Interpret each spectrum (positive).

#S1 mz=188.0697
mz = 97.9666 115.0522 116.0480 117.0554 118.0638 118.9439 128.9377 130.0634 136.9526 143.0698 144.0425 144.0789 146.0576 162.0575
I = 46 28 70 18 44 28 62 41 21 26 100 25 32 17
label = - [C9H7+ loss of C2H3NO2] [C8H6N+ loss of C3H4O2] - [C8H8N+ loss of C3H2O2] - - [C9H8N+ loss of C2H2O2] - - [C9H6NO+ loss of C2H4O] [C10H10N+ loss of CO2] [C9H8NO+ loss of C2H2O] -
Call: The ion is C11H10NO2+. Estimated probability 0.98. RT 98 s.

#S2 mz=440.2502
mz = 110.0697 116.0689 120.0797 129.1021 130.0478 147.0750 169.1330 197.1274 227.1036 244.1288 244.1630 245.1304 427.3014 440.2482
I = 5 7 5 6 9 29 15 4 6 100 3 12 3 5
label = [C5H8N3+] [C5H10NO2+] [C8H10N+] [C6H13N2O+] [C5H8NO3+] [C5H11N2O3+] [C9H17N2O+] [C10H17N2O2+] [C15H15O2+] - - - - [C20H34N5O6+ (precursor)]
Call: Ion C20H34N5O6+, likely [M+H]+ of C20H33N5O6; structure open. Estimated probability 0.95. RT 266 s.
Structure candidates for C20H33N5O6 [M+H]+, most likely first: 24% CC(C)C(NC(=O)C1CCCN1)C(=O)N1CCCC1C(=O)NC(CCC(N)=O)C(=O)O (in silico) | 76% other

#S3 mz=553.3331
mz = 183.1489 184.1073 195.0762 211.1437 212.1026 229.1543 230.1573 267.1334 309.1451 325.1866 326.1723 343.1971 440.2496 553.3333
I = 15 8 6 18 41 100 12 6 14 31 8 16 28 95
label = [C10H19N2O+] [C8H14N3O2+] [C9H11N2O3+] - - - - - [C15H21N2O5+] [C15H25N4O4+] - - - [C26H45N6O7+ (precursor)]
Call: Ion C26H45N6O7+, likely [M+H]+ of C26H44N6O7; structure open. Estimated probability 1.00. RT 278 s.

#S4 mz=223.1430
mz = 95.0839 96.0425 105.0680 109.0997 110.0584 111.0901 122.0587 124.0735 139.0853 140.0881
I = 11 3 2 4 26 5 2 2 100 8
label = [C7H11+] - - - [C6H8NO+] [C6H11N2+] - - [C7H11N2O+ loss of C5H8O] -
Call: The ion is C12H19N2O2+. Estimated probability 0.99. RT 292 s.

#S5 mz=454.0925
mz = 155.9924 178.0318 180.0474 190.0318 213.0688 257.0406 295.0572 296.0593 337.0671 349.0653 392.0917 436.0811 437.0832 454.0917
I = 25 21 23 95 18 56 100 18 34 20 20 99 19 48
label = [C6H6NS2+] - - - - - - - - - - [C19H22N3O3S3+ loss of H2O] - [C19H24N3O4S3+ (precursor)]
Call: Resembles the [M+H]+ spectrum of Photoxenobactin D (CC1(C(N)=O)CSC(CC(O)C2CSC(C3CSC(c4ccccc4O)=N3)N2)=N1, m/z 453.1083); the precursor differs by +O -HN. So [M+H]+ of C19H23N3O4S3. Probably NH replaced by O (such as amide to acid); the site is not known. Treat the relationship as a lead only. RT 400 s.

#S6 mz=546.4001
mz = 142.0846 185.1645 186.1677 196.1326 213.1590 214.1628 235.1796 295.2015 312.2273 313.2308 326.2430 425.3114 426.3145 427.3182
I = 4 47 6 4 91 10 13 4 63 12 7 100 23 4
label = [C7H12NO2+] [C10H21N2O+] - - [C11H21N2O2+] - [C14H23N2O+] - - - - - - -
Call: Ion C30H52N5O4+, likely [M+H]+ of C30H51N5O4; structure open. Likely class: Carboxylic acids and derivatives. Estimated probability 0.99. RT 415 s.
Structure candidates for C30H51N5O4 [M+H]+, most likely first: 30% Rhabdopeptide K, CNC(C(=O)NC(C(=O)NC(C(=O)N(C)C(C(=O)NCCc1ccccc1)C(C)C)C(C)C)C(C)C)C(C)C | 4% CC(C)C(N)C(=O)N(C)C(C(=O)NC(C(=O)N(C)C(C(=O)NCCc1ccccc1)C(C)C)C(C)C)C(C)C (in silico) | 66% other

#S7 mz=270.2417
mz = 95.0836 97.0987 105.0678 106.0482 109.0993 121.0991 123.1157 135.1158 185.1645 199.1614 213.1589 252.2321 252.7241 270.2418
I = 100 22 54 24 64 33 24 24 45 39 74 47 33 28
label = [C7H11+] [C7H13+] [C8H9+] - [C8H13+] [C9H13+] [C9H15+] [C10H15+] - - - [C16H30NO+ loss of H2O] - [C16H32NO2+ (precursor)]
Call: The ion is C16H32NO2+. Estimated probability 0.91. RT 418 s.

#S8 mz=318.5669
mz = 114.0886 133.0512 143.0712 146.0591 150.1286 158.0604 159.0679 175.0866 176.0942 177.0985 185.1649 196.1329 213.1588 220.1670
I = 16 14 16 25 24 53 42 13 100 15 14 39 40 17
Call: Unknown. RT 429 s.

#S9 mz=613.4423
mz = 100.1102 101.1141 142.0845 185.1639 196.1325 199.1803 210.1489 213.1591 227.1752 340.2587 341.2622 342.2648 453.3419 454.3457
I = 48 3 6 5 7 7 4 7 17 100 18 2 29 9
label = [C6H14N+] - [C7H12NO2+] [C10H21N2O+] [C11H18NO2+] [C11H23N2O+] [C12H20NO2+] [C11H21N2O2+] - - - - - -
Call: Ion C34H57N6O4+, likely [M+H]+ of C34H56N6O4; structure open. Estimated probability 0.99. RT 445 s.
Structure candidates for C34H56N6O4 [M+H]+, most likely first: 15% CC(C)C(NC(=O)C(C(C)C)N(C)C)C(=O)N(C)C(C(=O)N(C)C(C(=O)NCCc1c[nH]c2ccccc12)C(C)C)C(C)C (in silico) | 85% other

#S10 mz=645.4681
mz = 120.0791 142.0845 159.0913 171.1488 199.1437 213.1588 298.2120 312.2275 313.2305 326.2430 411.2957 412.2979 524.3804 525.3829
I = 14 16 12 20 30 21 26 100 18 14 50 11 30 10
label = [C8H10N+] [C7H12NO2+] [C10H11N2+] [C9H19N2O+] [C10H19N2O2+] [C11H21N2O2+] - - - - - - - -
Call: Ion C35H61N6O5+, likely [M+H]+ of C35H60N6O5; structure open. Estimated probability 0.99. RT 452 s.

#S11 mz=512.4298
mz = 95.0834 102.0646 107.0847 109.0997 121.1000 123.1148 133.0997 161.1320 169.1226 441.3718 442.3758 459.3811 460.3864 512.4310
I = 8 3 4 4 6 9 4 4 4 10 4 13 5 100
label = [C7H11+] - [C8H11+] [C8H13+] [C9H13+] [C9H15+] [C10H13+] [C12H17+] [C10H17O2+] [C30H49O2+ loss of H9NO3] - [C30H51O3+ loss of 2 H2O + NH3] - [C30H58NO5+ (precursor)]
Call: Tentative composition C30H58NO5+. Estimated probability 0.55. RT 480 s.

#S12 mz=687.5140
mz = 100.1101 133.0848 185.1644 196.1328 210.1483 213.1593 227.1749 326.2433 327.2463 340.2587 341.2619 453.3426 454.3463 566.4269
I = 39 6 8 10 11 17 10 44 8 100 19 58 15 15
label = [C6H14N+] - [C10H21N2O+] [C11H18NO2+] [C12H20NO2+] - - - - - - - - -
Call: Ion C38H67N6O5+, likely [M+H]+ of C38H66N6O5; structure open. Likely class: Carboxylic acids and derivatives. Estimated probability 0.93. RT 497 s.
Structure candidates for C38H66N6O5 [M+H]+, most likely first: 12% CC(C)C(NC(=O)C(C(C)C)N(C)C)C(=O)N(C)C(C(=O)N(C)C(C(=O)N(C)C(C(=O)NCCc1ccccc1)C(C)C)C(C)C)C(C)C (in silico) | 10% CNC(CC(C)C)C(=O)NC(C(=O)N(C)C(C(=O)N(C)C(C(=O)N(C)C(C(=O)NCCc1ccccc1)C(C)C)C(C)C)C(C)C)C(C)C | 78% other

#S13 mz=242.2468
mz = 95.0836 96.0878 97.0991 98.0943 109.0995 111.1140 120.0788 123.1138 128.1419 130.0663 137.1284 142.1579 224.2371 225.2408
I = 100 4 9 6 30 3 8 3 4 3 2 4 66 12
label = [C7H11+] - [C7H13+] [C6H12N+] [C8H13+] - - - - - - - [C15H30N+ loss of H2O] -
Call: Ion C15H32NO+, likely [M+H]+ of C15H31NO; structure open. Estimated probability 0.98. RT 520 s.

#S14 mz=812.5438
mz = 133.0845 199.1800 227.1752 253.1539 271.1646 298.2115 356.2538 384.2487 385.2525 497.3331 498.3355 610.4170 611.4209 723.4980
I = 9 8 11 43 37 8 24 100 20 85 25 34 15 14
label = - [C11H23N2O+] - - - - - - - - - - - [C37H67N6O8+ loss of C3H7NO2]
Call: Ion C40H74N7O10+, likely [M+H]+ of C40H73N7O10; structure open. Estimated probability 0.99. RT 523 s.

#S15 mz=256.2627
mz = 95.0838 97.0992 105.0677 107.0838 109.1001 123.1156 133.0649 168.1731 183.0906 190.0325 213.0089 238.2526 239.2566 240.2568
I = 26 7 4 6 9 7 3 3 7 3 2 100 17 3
label = [C7H11+] [C7H13+] - [C8H11+] [C8H13+] [C9H15+] - - - - - [C16H32N+ loss of H2O] - -
Call: Ion C16H34NO+, likely [M+H]+ of C16H33NO; structure open. Estimated probability 0.78. RT 535 s.

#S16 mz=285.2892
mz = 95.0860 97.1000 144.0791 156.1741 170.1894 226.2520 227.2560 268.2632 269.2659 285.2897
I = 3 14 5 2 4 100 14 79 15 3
label = - [C7H13+] - - - [C15H32N+ loss of C2H5NO] - [C17H34NO+ loss of NH3] - [C17H37N2O+ (precursor)]
Call: Ion C17H37N2O+, likely [M+H]+ of C17H36N2O; structure open. Estimated probability 0.73. RT 544 s.
Structure candidates for C17H36N2O [M+H]+, most likely first: 21% CCCCCCCCCCCNCCCCNC(C)=O | 4% CC(=O)NCCCCCCCCCCCCCCCN (in silico) | 75% other

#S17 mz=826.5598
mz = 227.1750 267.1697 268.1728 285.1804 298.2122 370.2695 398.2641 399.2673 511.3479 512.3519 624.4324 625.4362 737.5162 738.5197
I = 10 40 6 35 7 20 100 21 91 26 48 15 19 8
label = - - - - - - - - - - - - [C38H69N6O8+ loss of C3H7NO2] -
Call: Ion C41H76N7O10+, likely [M+H]+ of C41H75N7O10; structure open. Estimated probability 1.00. RT 548 s.
Structure candidates for C41H75N7O10 [M+H]+, most likely first: 18% Taxlllaid F, CC(C)CCCC(=O)NC(C(=O)NC(C)C(=O)NC(CC(C)C)C(=O)NC(CC(C)C)C(=O)NC(CC(C)C)C(=O)NC(CC(C)C)C(=O)NC(C)C(=O)O)C(C)O | 82% other

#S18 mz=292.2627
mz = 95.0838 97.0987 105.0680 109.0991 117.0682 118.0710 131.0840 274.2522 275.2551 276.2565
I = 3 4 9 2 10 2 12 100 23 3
label = - [C7H13+] [C8H9+] - [C9H9+] - [C10H11+] [C19H32N+ loss of H2O] - -
Call: Ion C19H34NO+, likely [M+H]+ of C19H33NO; structure open. Estimated probability 0.99. RT 554 s.

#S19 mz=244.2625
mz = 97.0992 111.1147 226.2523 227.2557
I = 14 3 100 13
label = [C7H13+] - [C15H32N+ loss of H2O] -
Call: The ion is C15H34NO+. Estimated probability 1.00. RT 563 s.

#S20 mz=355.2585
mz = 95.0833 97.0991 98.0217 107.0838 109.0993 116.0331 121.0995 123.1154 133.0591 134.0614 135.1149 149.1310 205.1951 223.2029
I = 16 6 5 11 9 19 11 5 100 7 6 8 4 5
label = [C7H11+] [C7H13+] [C4H4NO2+] [C8H11+] [C8H13+] [C4H6NO3+] [C9H13+] [C9H15+] [C4H9N2O3+] - [C10H15+] [C11H17+] - [C15H27O+]
Call: Ion C19H35N2O4+, likely [M+H]+ of C19H34N2O4; structure open. Estimated probability 0.98. RT 570 s.

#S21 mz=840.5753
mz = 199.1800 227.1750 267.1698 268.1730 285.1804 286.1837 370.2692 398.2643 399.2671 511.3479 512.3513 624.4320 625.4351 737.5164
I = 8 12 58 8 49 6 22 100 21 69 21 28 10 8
label = [C11H23N2O+] - - - - - - - - - - - - -
Call: Ion C42H78N7O10+, likely [M+H]+ of C42H77N7O10; structure open. Estimated probability 0.99. RT 575 s.

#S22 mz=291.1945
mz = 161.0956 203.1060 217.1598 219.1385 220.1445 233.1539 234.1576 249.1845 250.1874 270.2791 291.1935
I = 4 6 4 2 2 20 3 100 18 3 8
label = [C11H13O+] [C13H15O2+ loss of C5H12O] - - - [C15H21O2+ loss of C3H6O] - [C16H25O2+ loss of C2H2O] - - [C18H27O3+ (precursor)]
Call: The ion is C18H27O3+. Estimated probability 1.00. RT 576 s.
Structure candidates, most likely first: 8% COC(=O)CC(O)c1cc(C(C)(C)C)c(O)c(C(C)(C)C)c1 as [M+H-H2O]+ | 5% 1-(3,5-ditert-butyl-4-hydroxyphenyl)butane-1,3-dione, CC(=O)CC(=O)c1cc(C(C)(C)C)c(O)c(C(C)(C)C)c1 as [M+H]+ | 87% other

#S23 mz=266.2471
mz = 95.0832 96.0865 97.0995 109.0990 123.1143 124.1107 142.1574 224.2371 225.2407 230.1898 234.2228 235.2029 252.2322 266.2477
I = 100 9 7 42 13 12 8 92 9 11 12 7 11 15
label = [C7H11+] - [C7H13+] [C8H13+] [C9H15+] [C8H14N+] [C9H20N+] [C15H30N+ loss of C2H2O] - - - [C16H27O+ loss of CH5N] [C16H30NO+ loss of CH2] [C17H32NO+ (precursor)]
Call: The ion is C17H32NO+. Estimated probability 0.99. RT 606 s.

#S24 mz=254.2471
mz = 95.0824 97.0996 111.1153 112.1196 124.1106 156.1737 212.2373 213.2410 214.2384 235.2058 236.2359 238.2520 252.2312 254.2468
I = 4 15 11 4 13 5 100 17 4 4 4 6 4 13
label = - [C7H13+] [C8H15+] - [C8H14N+] [C10H22N+ loss of C6H10O] [C14H30N+ loss of C2H2O] - - - - - - [C16H32NO+ (precursor)]
Call: The ion is C16H32NO+. Estimated probability 0.99. RT 609 s.

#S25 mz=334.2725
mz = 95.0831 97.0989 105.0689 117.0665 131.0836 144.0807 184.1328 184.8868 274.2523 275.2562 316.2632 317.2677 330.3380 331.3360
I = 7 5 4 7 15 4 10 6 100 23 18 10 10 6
label = [C7H11+] [C7H13+] [C8H9+] - [C10H11+] [C10H10N+] [C10H18NO2+] - [C19H32N+ loss of C2H4O2] - [C21H34NO+ loss of H2O] - - -
Call: Ion C21H36NO2+, likely [M+H]+ of C21H35NO2; structure open. Estimated probability 0.93. RT 640 s.

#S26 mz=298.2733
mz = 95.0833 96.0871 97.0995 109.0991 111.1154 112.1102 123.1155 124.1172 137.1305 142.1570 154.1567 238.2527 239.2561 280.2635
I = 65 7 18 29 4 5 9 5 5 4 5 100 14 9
label = [C7H11+] - [C7H13+] [C8H13+] - [C7H14N+] [C9H15+] - [C10H17+] - [C10H20N+] [C16H32N+ loss of C2H4O2] - [C18H34NO+ loss of H2O]
Call: Ion C18H36NO2+, likely [M+H]+ of C18H35NO2; structure open. Estimated probability 0.72. RT 644 s.
Structure candidates for C18H35NO2 [M+H]+, most likely first: 12% CC(=O)NCCCCCCCC=CCCCCCCCO (in silico) | 3% C=CCCCCCCCCCCCC(O)C(C)NC(C)=O (in silico) | 85% other

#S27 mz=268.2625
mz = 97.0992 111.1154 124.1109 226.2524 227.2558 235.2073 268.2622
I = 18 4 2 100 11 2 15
label = [C7H13+] [C8H15+] - [C15H32N+ loss of C2H2O] - - [C17H34NO+ (precursor)]
Call: The ion is C17H34NO+. Estimated probability 0.97. RT 655 s.
Structure candidates for C17H33NO [M+H]+, most likely first: 17% CCCCC=CCCCCCCCCCNC(C)=O (in silico) | 83% other

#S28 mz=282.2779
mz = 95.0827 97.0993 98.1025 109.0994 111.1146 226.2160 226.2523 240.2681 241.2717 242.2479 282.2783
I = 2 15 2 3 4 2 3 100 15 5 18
label = - [C7H13+] - - - - - [C16H34N+ loss of C2H2O] - [C15H32NO+ loss of C3H4] [C18H36NO+ (precursor)]
Call: The ion is C18H36NO+. Estimated probability 1.00. RT 684 s.

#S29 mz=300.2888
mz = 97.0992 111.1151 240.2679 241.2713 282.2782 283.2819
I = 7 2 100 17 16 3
label = [C7H13+] - [C16H34N+ loss of C2H4O2] - [C18H36NO+ loss of H2O] -
Call: The ion is C18H38NO2+. Estimated probability 1.00. RT 686 s.

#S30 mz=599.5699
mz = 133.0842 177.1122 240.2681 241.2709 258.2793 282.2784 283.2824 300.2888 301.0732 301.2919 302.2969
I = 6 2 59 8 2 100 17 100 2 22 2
label = - - [C16H34N+] - - [C18H36NO+] - [C18H38NO2+] - - -
Call: The ion is C36H75N2O4+. Estimated probability 1.00. RT 688 s.

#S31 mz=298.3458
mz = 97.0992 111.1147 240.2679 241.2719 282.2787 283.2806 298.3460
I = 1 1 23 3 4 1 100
label = - - [C16H34N+ loss of C4H10] - - - [C20H44N+ (precursor)]
Call: The ion is C20H44N+. Likely class: Organonitrogen compounds. Estimated probability 0.99. RT 695 s.
Structure candidates, most likely first: 14% Dymanthine, CCCCCCCCCCCCCCCCCCN(C)C as [M+H]+ | 3% tributyl(octyl)azanium, CCCCCCCC[N+](CCCC)(CCCC)CCCC as [M]+ | 83% other

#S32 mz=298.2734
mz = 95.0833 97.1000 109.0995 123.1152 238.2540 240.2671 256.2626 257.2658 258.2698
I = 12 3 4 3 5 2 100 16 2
label = [C7H11+] - [C8H13+] - - - [C16H34NO+ loss of C2H2O] - -
Call: The ion is C18H36NO2+. Estimated probability 0.99. RT 715 s.

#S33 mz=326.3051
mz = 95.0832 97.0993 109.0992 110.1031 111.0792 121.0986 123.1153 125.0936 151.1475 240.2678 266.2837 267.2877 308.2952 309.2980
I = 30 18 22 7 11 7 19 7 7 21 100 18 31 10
label = [C7H11+] [C7H13+] [C8H13+] - [C7H11O+] [C9H13+] [C9H15+] [C8H13O+] [C11H19+] [C16H34N+ loss of C4H6O2] [C18H36N+ loss of C2H4O2] - [C20H38NO+ loss of H2O] -
Call: Tentative composition C20H40NO2+. Estimated probability 0.79. RT 718 s.

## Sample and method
Organism: Xenorhabdus
Acquired on: impact
Preparation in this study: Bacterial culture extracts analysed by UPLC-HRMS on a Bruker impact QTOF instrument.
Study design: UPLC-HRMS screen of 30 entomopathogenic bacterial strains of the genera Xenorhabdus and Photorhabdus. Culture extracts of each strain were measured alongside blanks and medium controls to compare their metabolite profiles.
Data set: Xenorhabdus Photorhabdus GoetheUni
Keywords: Xenorhabdus, Photorhabus
Accession: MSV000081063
